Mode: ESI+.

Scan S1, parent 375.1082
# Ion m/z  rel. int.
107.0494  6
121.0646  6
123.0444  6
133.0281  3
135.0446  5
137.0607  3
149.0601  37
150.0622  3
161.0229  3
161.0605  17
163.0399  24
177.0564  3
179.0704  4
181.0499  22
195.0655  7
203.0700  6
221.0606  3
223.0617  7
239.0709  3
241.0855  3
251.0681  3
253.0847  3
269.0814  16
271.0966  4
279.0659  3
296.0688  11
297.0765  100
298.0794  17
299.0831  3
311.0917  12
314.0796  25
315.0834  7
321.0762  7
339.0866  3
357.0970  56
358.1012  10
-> Ion C19H19O8+, likely [M+H]+ of C19H18O8; structure open. Estimated probability 0.89. Retention time: 3.8 min.
Peak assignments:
- m/z 357.0970 C19H17O7+
- m/z 321.0762 C19H13O5+
- m/z 314.0796 C17H14O6+•
- m/z 311.0917 C18H15O5+
- m/z 297.0765 C17H13O5+
- m/z 296.0688 C17H12O5+•
- m/z 271.0966 C16H15O4+
- m/z 269.0814 C16H13O4+
- m/z 203.0700 C12H11O3+
- m/z 195.0655 C10H11O4+
- m/z 181.0499 C9H9O4+
- m/z 163.0399 C9H7O3+
- m/z 161.0605 C10H9O2+
- m/z 149.0601 C9H9O2+
- m/z 135.0446 C8H7O2+
- m/z 123.0444 C7H7O2+
- m/z 121.0646 C8H9O+
- m/z 107.0494 C7H7O+

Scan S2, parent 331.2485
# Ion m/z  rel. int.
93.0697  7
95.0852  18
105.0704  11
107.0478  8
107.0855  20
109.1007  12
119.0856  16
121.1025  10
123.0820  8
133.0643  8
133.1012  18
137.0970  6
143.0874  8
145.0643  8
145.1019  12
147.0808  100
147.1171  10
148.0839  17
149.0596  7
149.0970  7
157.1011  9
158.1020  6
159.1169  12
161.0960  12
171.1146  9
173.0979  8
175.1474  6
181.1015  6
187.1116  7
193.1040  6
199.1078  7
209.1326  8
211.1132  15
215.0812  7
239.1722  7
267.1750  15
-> Composition C18H35O5+; not identified further. Another ion of the same compound would help confirm this. Estimated probability 0.94. Retention time: 4.1 min.
Peak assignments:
- m/z 161.0960 C11H13O+
- m/z 159.1169 C12H15+
- m/z 157.1011 C12H13+
- m/z 149.0970 C10H13O+
- m/z 149.0596 C9H9O2+
- m/z 147.1171 C11H15+
- m/z 147.0808 C10H11O+
- m/z 145.1019 C11H13+
- m/z 145.0643 C10H9O+
- m/z 137.0970 C9H13O+
- m/z 133.1012 C10H13+
- m/z 133.0643 C9H9O+
- m/z 119.0856 C9H11+
- m/z 109.1007 C8H13+
- m/z 107.0855 C8H11+
- m/z 105.0704 C8H9+
- m/z 95.0852 C7H11+
- m/z 93.0697 C7H9+

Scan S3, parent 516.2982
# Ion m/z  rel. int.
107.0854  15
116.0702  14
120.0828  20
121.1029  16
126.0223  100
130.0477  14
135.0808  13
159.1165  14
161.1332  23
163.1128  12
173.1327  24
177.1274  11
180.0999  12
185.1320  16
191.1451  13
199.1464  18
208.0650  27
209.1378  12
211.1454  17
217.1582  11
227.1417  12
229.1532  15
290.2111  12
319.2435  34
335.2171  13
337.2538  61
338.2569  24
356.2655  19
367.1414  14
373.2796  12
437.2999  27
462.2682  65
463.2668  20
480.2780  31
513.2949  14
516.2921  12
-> Composition C26H46NO7S+; not identified further. Likely class: Steroids and steroid derivatives. Estimated probability 0.96. Retention time: 4.2 min.
Peak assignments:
- m/z 480.2780 C26H42NO5S+
- m/z 462.2682 C26H40NO4S+
- m/z 373.2796 C24H39NS+•
- m/z 337.2538 C24H33O+
- m/z 319.2435 C24H31+
- m/z 290.2111 C18H28NO2+
- m/z 208.0650 C7H14NO4S+
- m/z 185.1320 C14H17+
- m/z 177.1274 C12H17O+
- m/z 173.1327 C13H17+
- m/z 163.1128 C11H15O+
- m/z 161.1332 C12H17+
- m/z 159.1165 C12H15+
- m/z 135.0808 C9H11O+
- m/z 126.0223 C2H8NO3S+
- m/z 116.0702 C5H10NO2+
- m/z 107.0854 C8H11+
Possible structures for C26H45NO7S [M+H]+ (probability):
- taurohyocholic acid, CC(CCC(=O)NCCS(=O)(=O)O)C1CCC2C3C(O)C(O)C4CC(O)CCC4(C)C3CCC12C (15%)
- not listed (85%)

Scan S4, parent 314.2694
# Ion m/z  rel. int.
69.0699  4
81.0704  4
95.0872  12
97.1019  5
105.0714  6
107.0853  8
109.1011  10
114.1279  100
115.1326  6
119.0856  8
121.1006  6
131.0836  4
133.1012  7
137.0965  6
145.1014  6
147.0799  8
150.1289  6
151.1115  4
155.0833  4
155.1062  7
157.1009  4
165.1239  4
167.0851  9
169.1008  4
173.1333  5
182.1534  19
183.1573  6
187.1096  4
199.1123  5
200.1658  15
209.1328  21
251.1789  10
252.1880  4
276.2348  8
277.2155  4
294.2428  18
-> Composition C18H36NO3+; not identified further. Estimated probability 0.97. Retention time: 4.9 min.
Peak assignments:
- m/z 200.1658 C11H22NO2+
- m/z 155.1062 C9H15O2+
- m/z 151.1115 C10H15O+
- m/z 150.1289 C10H16N+
- m/z 147.0799 C10H11O+
- m/z 145.1014 C11H13+
- m/z 137.0965 C9H13O+
- m/z 133.1012 C10H13+
- m/z 121.1006 C9H13+
- m/z 119.0856 C9H11+
- m/z 109.1011 C8H13+
- m/z 107.0853 C8H11+
- m/z 97.1019 C7H13+
- m/z 69.0699 C5H9+

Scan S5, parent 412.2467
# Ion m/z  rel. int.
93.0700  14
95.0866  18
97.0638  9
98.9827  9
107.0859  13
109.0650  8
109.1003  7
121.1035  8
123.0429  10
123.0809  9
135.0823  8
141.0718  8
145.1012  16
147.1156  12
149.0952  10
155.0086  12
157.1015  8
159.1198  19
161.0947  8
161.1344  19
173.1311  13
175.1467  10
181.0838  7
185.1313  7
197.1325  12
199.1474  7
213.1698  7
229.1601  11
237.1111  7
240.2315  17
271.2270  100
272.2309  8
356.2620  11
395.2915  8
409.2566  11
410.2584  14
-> [M+H]+ of LPE 13:0, C18H38NO7P (rule-based lipid annotation). The spectrum gives chain length, not branching or attachment site. Retention time: 5.6 min.
Peak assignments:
- m/z 271.2270 C16H31O3+
- m/z 229.1601 C16H21O+
- m/z 197.1325 C15H17+
- m/z 157.1015 C12H13+
- m/z 145.1012 C11H13+
- m/z 109.0650 C7H9O+
- m/z 107.0859 C8H11+
- m/z 95.0866 C7H11+
- m/z 93.0700 C7H9+

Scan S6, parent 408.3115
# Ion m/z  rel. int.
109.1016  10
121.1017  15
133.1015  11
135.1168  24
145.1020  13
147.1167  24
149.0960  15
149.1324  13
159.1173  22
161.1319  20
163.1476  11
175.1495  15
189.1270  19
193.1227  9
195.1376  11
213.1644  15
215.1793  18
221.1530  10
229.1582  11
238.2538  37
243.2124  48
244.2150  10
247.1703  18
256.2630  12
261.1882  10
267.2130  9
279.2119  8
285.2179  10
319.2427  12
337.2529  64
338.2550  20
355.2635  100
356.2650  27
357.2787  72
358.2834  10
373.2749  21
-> Composition C24H42NO4+; not identified further. Likely class: Steroids and steroid derivatives. Estimated probability 1.00. Retention time: 6.1 min.
Peak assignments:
- m/z 373.2749 C24H37O3+
- m/z 355.2635 C24H35O2+
- m/z 337.2529 C24H33O+
- m/z 319.2427 C24H31+
- m/z 279.2119 C21H27+
- m/z 247.1703 C16H23O2+
- m/z 238.2538 C16H32N+
- m/z 215.1793 C16H23+
- m/z 213.1644 C16H21+
- m/z 195.1376 C12H19O2+
- m/z 193.1227 C12H17O2+
- m/z 189.1270 C13H17O+
- m/z 175.1495 C13H19+
- m/z 163.1476 C12H19+
- m/z 161.1319 C12H17+
- m/z 159.1173 C12H15+
- m/z 149.1324 C11H17+
- m/z 149.0960 C10H13O+
- m/z 147.1167 C11H15+
- m/z 145.1020 C11H13+
- m/z 135.1168 C10H15+
- m/z 133.1015 C10H13+
- m/z 121.1017 C9H13+
- m/z 109.1016 C8H13+

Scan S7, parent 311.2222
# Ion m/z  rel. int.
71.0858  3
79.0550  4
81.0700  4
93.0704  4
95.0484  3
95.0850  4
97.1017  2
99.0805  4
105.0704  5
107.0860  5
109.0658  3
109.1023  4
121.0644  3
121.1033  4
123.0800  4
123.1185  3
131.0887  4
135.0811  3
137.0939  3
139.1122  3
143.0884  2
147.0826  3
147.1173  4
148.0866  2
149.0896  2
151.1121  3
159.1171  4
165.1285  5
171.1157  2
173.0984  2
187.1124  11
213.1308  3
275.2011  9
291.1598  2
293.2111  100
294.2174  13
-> Composition C18H31O4+; not identified further. Estimated probability 0.99. Retention time: 6.3 min.
Peak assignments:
- m/z 293.2111 C18H29O3+
- m/z 275.2011 C18H27O2+
- m/z 165.1285 C11H17O+
- m/z 159.1171 C12H15+
- m/z 109.1023 C8H13+
- m/z 107.0860 C8H11+
- m/z 105.0704 C8H9+
- m/z 99.0805 C6H11O+
- m/z 95.0850 C7H11+
- m/z 93.0704 C7H9+

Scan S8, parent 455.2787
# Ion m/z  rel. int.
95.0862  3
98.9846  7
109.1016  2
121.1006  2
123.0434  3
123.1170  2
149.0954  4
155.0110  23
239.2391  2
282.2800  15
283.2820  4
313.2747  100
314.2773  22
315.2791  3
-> Ion C21H44O8P+, likely [M+H]+ of C21H43O8P; structure open. Likely class: Glycerophospholipids. Estimated probability 0.98. Retention time: 6.5 min.
Peak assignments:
- m/z 313.2747 C19H37O3+
- m/z 155.0110 C3H8O5P+
- m/z 98.9846 H4O4P+
Possible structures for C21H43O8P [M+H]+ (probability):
- CCCCCCCCCCCCCCCC(=O)OCC(O)COP(=O)(O)OCCO (in silico) (18%)
- CCCCCCCCCCCCCC(=O)OCC(O)COP(=O)(O)OCC(O)CC (7%)
- CCCCCCCCCCCCCCCC(=O)OCC(COP(=O)(O)O)OCCO (5%)
- not listed (70%)

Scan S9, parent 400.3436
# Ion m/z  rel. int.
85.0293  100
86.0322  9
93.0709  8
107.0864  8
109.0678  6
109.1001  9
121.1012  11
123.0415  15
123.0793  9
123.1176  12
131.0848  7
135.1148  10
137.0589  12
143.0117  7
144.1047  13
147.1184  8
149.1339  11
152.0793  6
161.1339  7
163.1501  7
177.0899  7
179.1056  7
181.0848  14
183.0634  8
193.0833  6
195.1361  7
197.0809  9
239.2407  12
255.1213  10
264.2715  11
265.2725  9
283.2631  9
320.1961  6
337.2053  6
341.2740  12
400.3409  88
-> Composition C23H46NO4+; not identified further. Likely class: Fatty Acyls. Estimated probability 0.98. Retention time: 6.8 min.
Peak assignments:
- m/z 400.3409 C23H46NO4+ precursor
- m/z 283.2631 C18H35O2+
- m/z 161.1339 C12H17+
- m/z 123.1176 C9H15+
- m/z 121.1012 C9H13+
- m/z 107.0864 C8H11+
- m/z 93.0709 C7H9+
- m/z 85.0293 C4H5O2+

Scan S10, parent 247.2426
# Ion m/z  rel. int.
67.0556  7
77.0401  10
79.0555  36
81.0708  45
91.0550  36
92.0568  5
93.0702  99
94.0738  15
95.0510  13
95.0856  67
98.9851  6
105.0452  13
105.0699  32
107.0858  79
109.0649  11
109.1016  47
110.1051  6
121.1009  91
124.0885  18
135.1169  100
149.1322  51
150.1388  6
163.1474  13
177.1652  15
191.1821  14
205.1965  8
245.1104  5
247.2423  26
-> Composition C18H31+; not identified further. Estimated probability 1.00. Retention time: 7.2 min.
Peak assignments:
- m/z 247.2423 C18H31+ precursor
- m/z 205.1965 C15H25+
- m/z 177.1652 C13H21+
- m/z 149.1322 C11H17+
- m/z 135.1169 C10H15+
- m/z 121.1009 C9H13+
- m/z 109.1016 C8H13+
- m/z 107.0858 C8H11+
- m/z 105.0699 C8H9+
- m/z 95.0856 C7H11+
- m/z 93.0702 C7H9+
- m/z 91.0550 C7H7+
- m/z 81.0708 C6H9+

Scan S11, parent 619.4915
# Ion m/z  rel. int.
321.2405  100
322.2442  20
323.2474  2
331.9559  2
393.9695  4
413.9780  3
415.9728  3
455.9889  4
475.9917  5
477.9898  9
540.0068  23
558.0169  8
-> Composition C36H68NaO6+; not identified further. Estimated probability 0.90. Retention time: 7.4 min.
Peak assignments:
- m/z 321.2405 C18H34NaO3+

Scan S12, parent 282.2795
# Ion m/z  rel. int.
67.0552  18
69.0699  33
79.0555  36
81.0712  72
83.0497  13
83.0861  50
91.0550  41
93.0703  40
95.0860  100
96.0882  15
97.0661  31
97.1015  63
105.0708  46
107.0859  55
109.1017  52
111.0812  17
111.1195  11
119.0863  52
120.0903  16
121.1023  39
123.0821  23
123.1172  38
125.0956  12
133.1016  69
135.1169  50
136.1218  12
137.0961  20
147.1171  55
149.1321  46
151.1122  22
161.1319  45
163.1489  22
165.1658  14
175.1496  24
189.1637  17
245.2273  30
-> Composition C18H36NO+; not identified further. Estimated probability 1.00. Retention time: 8.0 min.
Peak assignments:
- m/z 151.1122 C10H15O+
- m/z 149.1321 C11H17+
- m/z 147.1171 C11H15+
- m/z 137.0961 C9H13O+
- m/z 135.1169 C10H15+
- m/z 133.1016 C10H13+
- m/z 125.0956 C8H13O+
- m/z 123.1172 C9H15+
- m/z 121.1023 C9H13+
- m/z 119.0863 C9H11+
- m/z 111.0812 C7H11O+
- m/z 109.1017 C8H13+
- m/z 107.0859 C8H11+
- m/z 105.0708 C8H9+
- m/z 97.1015 C7H13+
- m/z 95.0860 C7H11+
- m/z 93.0703 C7H9+
- m/z 91.0550 C7H7+
- m/z 83.0861 C6H11+
- m/z 83.0497 C5H7O+
- m/z 69.0699 C5H9+
- m/z 67.0552 C5H7+

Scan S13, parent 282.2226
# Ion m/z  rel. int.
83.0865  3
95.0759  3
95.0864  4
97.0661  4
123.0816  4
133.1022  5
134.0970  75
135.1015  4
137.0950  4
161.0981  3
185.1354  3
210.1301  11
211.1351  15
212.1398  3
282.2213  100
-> Ion C20H28N+, likely [M+H]+ of C20H27N; structure open. Likely class: Benzene and substituted derivatives. Estimated probability 0.95. Retention time: 8.3 min.
Peak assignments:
- m/z 282.2213 C20H28N+ precursor
- m/z 211.1351 C15H17N+•
- m/z 134.0970 C9H12N+
- m/z 133.1022 C10H13+
- m/z 95.0864 C7H11+
Possible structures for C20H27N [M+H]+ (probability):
- N-phenyl-4-(2,4,4-trimethylpentan-2-yl)aniline, CC(C)(C)CC(C)(C)c1ccc(Nc2ccccc2)cc1 (32%)
- DBDPA, CC(C)(C)c1ccc(Nc2ccc(C(C)(C)C)cc2)cc1 (4%)
- not listed (64%)

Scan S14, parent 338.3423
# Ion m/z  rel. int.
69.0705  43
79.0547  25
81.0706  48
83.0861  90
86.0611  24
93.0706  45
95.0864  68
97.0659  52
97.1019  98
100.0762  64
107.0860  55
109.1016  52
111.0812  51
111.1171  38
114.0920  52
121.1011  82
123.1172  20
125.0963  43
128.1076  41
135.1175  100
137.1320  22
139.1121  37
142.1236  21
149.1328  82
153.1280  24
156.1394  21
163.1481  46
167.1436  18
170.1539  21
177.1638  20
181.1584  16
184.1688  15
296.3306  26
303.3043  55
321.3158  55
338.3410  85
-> Composition C22H44NO+; not identified further. Likely class: Fatty Acyls. Estimated probability 1.00. Retention time: 9.2 min.
Peak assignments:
- m/z 338.3410 C22H44NO+ precursor
- m/z 321.3158 C22H41O+
- m/z 303.3043 C22H39+
- m/z 181.1584 C12H21O+
- m/z 177.1638 C13H21+
- m/z 170.1539 C10H20NO+
- m/z 167.1436 C11H19O+
- m/z 163.1481 C12H19+
- m/z 156.1394 C9H18NO+
- m/z 153.1280 C10H17O+
- m/z 149.1328 C11H17+
- m/z 142.1236 C8H16NO+
- m/z 139.1121 C9H15O+
- m/z 137.1320 C10H17+
- m/z 135.1175 C10H15+
- m/z 128.1076 C7H14NO+
- m/z 125.0963 C8H13O+
- m/z 123.1172 C9H15+
- m/z 121.1011 C9H13+
- m/z 114.0920 C6H12NO+
- m/z 111.1171 C8H15+
- m/z 111.0812 C7H11O+
- m/z 109.1016 C8H13+
- m/z 107.0860 C8H11+
- m/z 100.0762 C5H10NO+
- m/z 97.1019 C7H13+
- m/z 97.0659 C6H9O+
- m/z 95.0864 C7H11+
- m/z 93.0706 C7H9+
- m/z 86.0611 C4H8NO+
- m/z 83.0861 C6H11+
- m/z 81.0706 C6H9+
- m/z 79.0547 C6H7+
- m/z 69.0705 C5H9+

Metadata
Organism or sample type: Mus musculus
Instrument: maXis
Preparation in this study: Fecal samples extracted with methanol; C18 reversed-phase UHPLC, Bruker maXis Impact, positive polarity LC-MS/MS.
Sample metadata: method: C18 RP-UHPLC, positive mode, maXis Impact; material: feces; extract: methanol
Dataset: SEED Mouse Fecal
